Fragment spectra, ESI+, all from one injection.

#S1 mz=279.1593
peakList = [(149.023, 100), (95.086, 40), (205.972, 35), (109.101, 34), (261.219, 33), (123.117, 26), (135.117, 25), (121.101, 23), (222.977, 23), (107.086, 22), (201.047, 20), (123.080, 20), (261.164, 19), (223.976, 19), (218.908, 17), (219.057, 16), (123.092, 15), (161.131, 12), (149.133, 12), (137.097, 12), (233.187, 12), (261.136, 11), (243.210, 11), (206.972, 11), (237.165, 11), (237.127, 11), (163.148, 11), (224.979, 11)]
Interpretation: The ion is C16H23O4+. Likely class: Benzene and substituted derivatives. RT = 80.3 min.
Structure candidates for C16H22O4 [M+H]+, most likely first: Dibutyl phthalate, CCCCOC(=O)c1ccccc1C(=O)OCCCC, p=0.07 | Octyl hydrogen phthalate, CCCCCCCCOC(=O)c1ccccc1C(=O)O, p=0.03 | not listed, p=0.90
Peak formulas, by exact mass: 163.148: C12H19+ | 149.133: C11H17+ | 149.023: C8H5O3+ | 137.097: C9H13O+ | 135.117: C10H15+ | 123.117: C9H15+ | 123.080: C8H11O+ | 121.101: C9H13+ | 109.101: C8H13+ | 107.086: C8H11+ | 95.086: C7H11+

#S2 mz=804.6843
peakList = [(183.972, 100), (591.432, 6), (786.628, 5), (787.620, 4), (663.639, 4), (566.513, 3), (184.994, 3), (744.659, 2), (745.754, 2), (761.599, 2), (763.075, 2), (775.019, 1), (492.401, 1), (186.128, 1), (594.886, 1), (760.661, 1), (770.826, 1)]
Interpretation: Unassigned. RT = 78.9 min

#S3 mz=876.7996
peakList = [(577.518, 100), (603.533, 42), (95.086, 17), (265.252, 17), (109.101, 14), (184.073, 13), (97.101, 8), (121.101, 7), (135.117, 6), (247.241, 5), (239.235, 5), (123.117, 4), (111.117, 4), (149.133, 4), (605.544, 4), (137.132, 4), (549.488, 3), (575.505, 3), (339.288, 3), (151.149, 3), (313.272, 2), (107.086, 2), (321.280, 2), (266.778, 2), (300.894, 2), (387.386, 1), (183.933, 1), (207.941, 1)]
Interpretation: Level 3: TG 52:2 | C55H102O6 | [M+NH4]+. RT = 74.2 min.
Peak formulas, by exact mass: 603.533: C39H71O4+ | 577.518: C37H69O4+ | 265.252: C18H33O+ | 247.241: C18H31+ | 149.133: C11H17+ | 135.117: C10H15+ | 123.117: C9H15+ | 121.101: C9H13+ | 111.117: C8H15+ | 109.101: C8H13+ | 97.101: C7H13+ | 95.086: C7H11+

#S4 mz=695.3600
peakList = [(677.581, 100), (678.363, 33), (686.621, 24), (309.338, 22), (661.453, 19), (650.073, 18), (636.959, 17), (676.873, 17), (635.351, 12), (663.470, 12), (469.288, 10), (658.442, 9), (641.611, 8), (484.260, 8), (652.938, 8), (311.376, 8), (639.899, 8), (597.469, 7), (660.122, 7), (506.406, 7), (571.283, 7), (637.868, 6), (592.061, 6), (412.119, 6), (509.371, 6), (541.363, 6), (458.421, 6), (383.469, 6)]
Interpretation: No confident match or formula. RT = 77.0 min

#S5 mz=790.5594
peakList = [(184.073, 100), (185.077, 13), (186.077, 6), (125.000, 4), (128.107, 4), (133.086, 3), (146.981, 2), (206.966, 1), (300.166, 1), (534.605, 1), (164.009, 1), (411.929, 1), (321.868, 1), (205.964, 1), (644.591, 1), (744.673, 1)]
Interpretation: C42H81NO10P+; most likely C42H80NO10P as [M+H]+. No structure assigned. Likely class: Glycerophospholipids. RT = 79.3 min.
Peak formulas, by exact mass: 184.073: C5H15NO4P+ | 125.000: C2H6O4P+

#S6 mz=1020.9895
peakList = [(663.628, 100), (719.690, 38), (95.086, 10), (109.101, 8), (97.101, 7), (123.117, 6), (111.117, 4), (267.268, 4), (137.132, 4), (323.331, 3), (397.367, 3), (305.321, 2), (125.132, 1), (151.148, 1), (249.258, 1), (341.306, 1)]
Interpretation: [M+NH4]+ of TG 62:0, C65H126O6 (rule-based lipid annotation). RT = 74.8 min.
Peak formulas, by exact mass: 719.690: C47H91O4+ | 663.628: C43H83O4+ | 123.117: C9H15+ | 111.117: C8H15+ | 109.101: C8H13+ | 97.101: C7H13+ | 95.086: C7H11+

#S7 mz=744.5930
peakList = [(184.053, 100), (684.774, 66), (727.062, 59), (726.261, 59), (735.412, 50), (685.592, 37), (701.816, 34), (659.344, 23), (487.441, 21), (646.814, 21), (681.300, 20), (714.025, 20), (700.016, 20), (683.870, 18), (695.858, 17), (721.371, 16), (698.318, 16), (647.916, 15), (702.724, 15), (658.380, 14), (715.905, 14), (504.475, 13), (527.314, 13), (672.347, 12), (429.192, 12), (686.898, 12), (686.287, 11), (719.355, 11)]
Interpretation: Not annotated. RT = 80.3 min

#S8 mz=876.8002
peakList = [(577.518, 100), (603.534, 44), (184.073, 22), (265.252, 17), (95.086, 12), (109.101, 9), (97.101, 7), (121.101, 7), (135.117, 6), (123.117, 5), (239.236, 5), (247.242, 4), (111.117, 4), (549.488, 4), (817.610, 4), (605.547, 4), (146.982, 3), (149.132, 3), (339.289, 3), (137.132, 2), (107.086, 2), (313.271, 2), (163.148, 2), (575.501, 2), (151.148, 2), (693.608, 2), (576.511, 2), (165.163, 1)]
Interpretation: Level 3: TG 52:2 | C55H102O6 | [M+NH4]+. RT = 77.5 min.
Peak formulas, by exact mass: 603.534: C39H71O4+ | 577.518: C37H69O4+ | 265.252: C18H33O+ | 247.242: C18H31+ | 239.236: C16H31O+ | 135.117: C10H15+ | 123.117: C9H15+ | 121.101: C9H13+ | 111.117: C8H15+ | 109.101: C8H13+ | 97.101: C7H13+ | 95.086: C7H11+

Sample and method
Organism or sample type: Homo sapiens
Acquired on: LTQ Orbitrap Velos
Run details: strain: Calu-3; material: cultured lung cells, lipid extract; treatment: mock infection; extract: MPLEx chloroform/methanol, organic phase (lipids); method: lipidomics LC-MS/MS, positive mode, C18 column, LTQ Orbitrap Velos; time: 48 h
Dataset: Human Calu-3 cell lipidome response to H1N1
